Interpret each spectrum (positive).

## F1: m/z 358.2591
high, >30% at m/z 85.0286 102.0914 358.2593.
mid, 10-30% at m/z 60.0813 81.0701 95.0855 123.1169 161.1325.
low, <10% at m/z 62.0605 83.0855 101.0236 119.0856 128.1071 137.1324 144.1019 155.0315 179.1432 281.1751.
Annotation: Level 3: CAR 12:1;O | C19H35NO5 | [M+H]+. The places of the oxygens and of any double bond are not determined. Observed at 2.6 min.
Assigned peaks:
60.0813: C3H10N+
62.0605: C2H8NO+
81.0701: C6H9+
85.0286: C4H5O2+
95.0855: C7H11+
102.0914: C5H12NO+
123.1169: C9H15+
144.1019: C7H14NO2+
161.1325: C12H17+
179.1432: C12H19O+
358.2593: C19H36NO5+ precursor

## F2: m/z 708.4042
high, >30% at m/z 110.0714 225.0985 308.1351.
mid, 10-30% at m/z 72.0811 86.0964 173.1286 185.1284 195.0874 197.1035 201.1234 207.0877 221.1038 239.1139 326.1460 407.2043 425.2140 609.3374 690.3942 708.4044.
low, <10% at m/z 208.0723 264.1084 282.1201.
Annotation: Ion C32H54N9O9+, likely [M+H]+ of C32H53N9O9; structure open. Confidence 0.99. Observed at 2.4 min.
Assigned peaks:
72.0811: C4H10N+
86.0964: C5H12N+
110.0714: C5H8N3+
173.1286: C8H17N2O2+
185.1284: C9H17N2O2+
197.1035: C8H13N4O2+
201.1234: C9H17N2O3+
207.0877: C9H11N4O2+
208.0723: C9H10N3O3+
221.1038: C10H13N4O2+
225.0985: C9H13N4O3+
425.2140: C18H29N6O6+
609.3374: C27H45N8O8+
690.3942: C32H52N9O8+
708.4044: C32H54N9O9+ precursor

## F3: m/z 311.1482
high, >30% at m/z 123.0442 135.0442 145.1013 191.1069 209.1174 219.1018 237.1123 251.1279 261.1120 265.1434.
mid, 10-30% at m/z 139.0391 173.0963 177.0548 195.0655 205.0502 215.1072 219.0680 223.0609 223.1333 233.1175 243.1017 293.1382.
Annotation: Level 4: C16H22O6 | [M+H]+. Observed at 2.4 min.
Assigned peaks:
123.0442: C7H7O2+
135.0442: C8H7O2+
139.0391: C7H7O3+
145.1013: C11H13+
173.0963: C12H13O+
177.0548: C10H9O3+
191.1069: C12H15O2+
195.0655: C10H11O4+
209.1174: C12H17O3+
215.1072: C14H15O2+
219.1018: C13H15O3+
223.0609: C11H11O5+
223.1333: C13H19O3+
233.1175: C14H17O3+
237.1123: C13H17O4+
243.1017: C15H15O3+
251.1279: C14H19O4+
261.1120: C15H17O4+
265.1434: C15H21O4+
293.1382: C16H21O5+

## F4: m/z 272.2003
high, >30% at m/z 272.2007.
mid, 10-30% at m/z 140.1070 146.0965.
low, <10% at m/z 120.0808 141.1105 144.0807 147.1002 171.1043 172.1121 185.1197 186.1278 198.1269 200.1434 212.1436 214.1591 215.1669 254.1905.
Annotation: Ion C18H26NO+, likely [M+H]+ of C18H25NO; structure open. Confidence 0.84. Observed at 2.5 min.
Assigned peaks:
120.0808: C8H10N+
140.1070: C8H14NO+
144.0807: C10H10N+
146.0965: C10H12N+
171.1043: C12H13N+•
172.1121: C12H14N+
186.1278: C13H16N+
198.1269: C14H16N+
200.1434: C14H18N+
212.1436: C15H18N+
214.1591: C15H20N+
215.1669: C15H21N+•
254.1905: C18H24N+
272.2007: C18H26NO+ precursor

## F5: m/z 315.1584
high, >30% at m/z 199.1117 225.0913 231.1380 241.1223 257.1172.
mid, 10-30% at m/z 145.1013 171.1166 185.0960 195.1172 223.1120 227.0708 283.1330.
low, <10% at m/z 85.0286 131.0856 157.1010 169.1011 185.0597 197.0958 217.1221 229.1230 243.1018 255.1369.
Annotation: Composition C19H23O4+; not identified further. Confidence 0.96. Observed at 2.5 min.
Assigned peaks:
85.0286: C4H5O2+
131.0856: C10H11+
145.1013: C11H13+
157.1010: C12H13+
169.1011: C13H13+
171.1166: C13H15+
185.0597: C12H9O2+
185.0960: C13H13O+
195.1172: C15H15+
197.0958: C14H13O+
199.1117: C14H15O+
217.1221: C14H17O2+
223.1120: C16H15O+
225.0913: C15H13O2+
227.0708: C14H11O3+
229.1230: C15H17O2+
231.1380: C15H19O2+
241.1223: C16H17O2+
243.1018: C15H15O3+
255.1369: C17H19O2+
257.1172: C16H17O3+
283.1330: C18H19O3+

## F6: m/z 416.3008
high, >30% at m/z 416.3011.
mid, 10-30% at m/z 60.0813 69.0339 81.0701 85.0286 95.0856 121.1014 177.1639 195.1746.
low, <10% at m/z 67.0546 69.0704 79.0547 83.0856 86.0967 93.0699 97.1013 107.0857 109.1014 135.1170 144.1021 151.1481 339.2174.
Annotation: Level 3: CAR 15:1;O2 | C22H41NO6 | [M+H]+. The places of the oxygens and of any double bond are not determined. Observed at 2.8 min.
Assigned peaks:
60.0813: C3H10N+
67.0546: C5H7+
69.0339: C4H5O+
69.0704: C5H9+
79.0547: C6H7+
81.0701: C6H9+
83.0856: C6H11+
85.0286: C4H5O2+
86.0967: C5H12N+
93.0699: C7H9+
95.0856: C7H11+
97.1013: C7H13+
107.0857: C8H11+
109.1014: C8H13+
121.1014: C9H13+
135.1170: C10H15+
144.1021: C7H14NO2+
151.1481: C11H19+
177.1639: C13H21+
195.1746: C13H23O+
339.2174: C19H31O5+
416.3011: C22H42NO6+ precursor

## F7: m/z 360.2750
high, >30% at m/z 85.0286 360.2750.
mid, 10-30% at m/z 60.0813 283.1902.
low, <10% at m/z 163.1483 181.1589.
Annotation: Lipid: CAR 12:0;O (C19H37NO5, [M+H]+). The places of the oxygens and of any double bond are not determined. Observed at 2.7 min.
Assigned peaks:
60.0813: C3H10N+
85.0286: C4H5O2+
163.1483: C12H19+
181.1589: C12H21O+
283.1902: C16H27O4+
360.2750: C19H38NO5+ precursor

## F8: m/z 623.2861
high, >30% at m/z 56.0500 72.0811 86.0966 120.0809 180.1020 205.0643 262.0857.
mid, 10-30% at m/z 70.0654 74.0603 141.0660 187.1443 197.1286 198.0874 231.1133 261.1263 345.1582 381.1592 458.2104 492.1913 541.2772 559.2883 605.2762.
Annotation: Ion C28H43N6O8S+, likely [M+H]+ of C28H42N6O8S; structure open. Confidence 0.96. Observed at 2.5 min.
Assigned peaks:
56.0500: C3H6N+
70.0654: C4H8N+
72.0811: C4H10N+
74.0603: C3H8NO+
86.0966: C5H12N+
120.0809: C8H10N+
141.0660: C6H9N2O2+
180.1020: C10H14NO2+
187.1443: C9H19N2O2+
197.1286: C10H17N2O2+
198.0874: C8H12N3O3+
231.1133: C13H15N2O2+
458.2104: C24H32N3O4S+
492.1913: C22H30N5O6S+
541.2772: C27H37N6O6+
559.2883: C27H39N6O7+
605.2762: C28H41N6O7S+

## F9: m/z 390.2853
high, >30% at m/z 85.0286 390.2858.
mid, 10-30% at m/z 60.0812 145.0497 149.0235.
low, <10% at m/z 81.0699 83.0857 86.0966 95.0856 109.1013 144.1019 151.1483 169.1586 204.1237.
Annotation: CAR 13:0;O2, C20H39NO6, [M+H]+; acylcarnitine by its class-specific fragments. Only the carbons, unsaturation and extra oxygens of the chain are known. Observed at 2.4 min.
Assigned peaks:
60.0812: C3H10N+
85.0286: C4H5O2+
86.0966: C5H12N+
95.0856: C7H11+
109.1013: C8H13+
144.1019: C7H14NO2+
145.0497: C6H9O4+
149.0235: C8H5O3+
151.1483: C11H19+
390.2858: C20H40NO6+ precursor

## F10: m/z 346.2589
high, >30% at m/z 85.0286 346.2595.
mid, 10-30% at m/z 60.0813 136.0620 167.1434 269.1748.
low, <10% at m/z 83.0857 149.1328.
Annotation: acylcarnitine; CAR 11:0;O; C18H35NO5; [M+H]+. Only the carbons, unsaturation and extra oxygens of the chain are known. Observed at 2.4 min.
Assigned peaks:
60.0813: C3H10N+
83.0857: C6H11+
85.0286: C4H5O2+
149.1328: C11H17+
167.1434: C11H19O+
269.1748: C15H25O4+
346.2595: C18H36NO5+ precursor

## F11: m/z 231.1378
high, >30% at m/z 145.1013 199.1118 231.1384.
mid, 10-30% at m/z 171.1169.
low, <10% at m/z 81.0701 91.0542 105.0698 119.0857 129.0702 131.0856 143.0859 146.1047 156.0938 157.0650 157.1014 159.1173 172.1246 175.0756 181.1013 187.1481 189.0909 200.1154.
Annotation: Composition C15H19O2+; not identified further. May be an in-source fragment. Confidence 1.00. Observed at 2.5 min.
Assigned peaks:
81.0701: C6H9+
105.0698: C8H9+
119.0857: C9H11+
131.0856: C10H11+
143.0859: C11H11+
145.1013: C11H13+
157.0650: C11H9O+
157.1014: C12H13+
159.1173: C12H15+
171.1169: C13H15+
175.0756: C11H11O2+
181.1013: C14H13+
189.0909: C12H13O2+
199.1118: C14H15O+
231.1384: C15H19O2+ precursor

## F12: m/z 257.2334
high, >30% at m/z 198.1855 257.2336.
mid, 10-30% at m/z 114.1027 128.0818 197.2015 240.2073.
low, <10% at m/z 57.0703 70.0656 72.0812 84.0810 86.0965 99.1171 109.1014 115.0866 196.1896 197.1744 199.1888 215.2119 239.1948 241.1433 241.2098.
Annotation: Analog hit: a known compound | CCCCC(=O)NCCCCN=C(N)N | [M+H]+ | delta +42.0470 | +C3H6. So [M+H]+ of C13H28N4O. Treat the relationship as a lead only. Observed at 2.4 min.
Assigned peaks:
57.0703: C4H9+
72.0812: C4H10N+
99.1171: C7H15+
114.1027: C5H12N3+
115.0866: C5H11N2O+
197.2015: C12H25N2+
198.1855: C12H24NO+
215.2119: C12H27N2O+
240.2073: C13H26N3O+
257.2336: C13H29N4O+ precursor

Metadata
Source given for the study: environmental samples
MS platform: Q Exactive
Preparation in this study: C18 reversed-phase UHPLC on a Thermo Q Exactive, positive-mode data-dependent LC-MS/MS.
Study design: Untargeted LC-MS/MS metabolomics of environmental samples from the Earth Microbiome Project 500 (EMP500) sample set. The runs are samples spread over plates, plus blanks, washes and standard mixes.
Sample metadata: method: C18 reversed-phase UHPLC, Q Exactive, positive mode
Dataset: EMP 500 Metabolomics
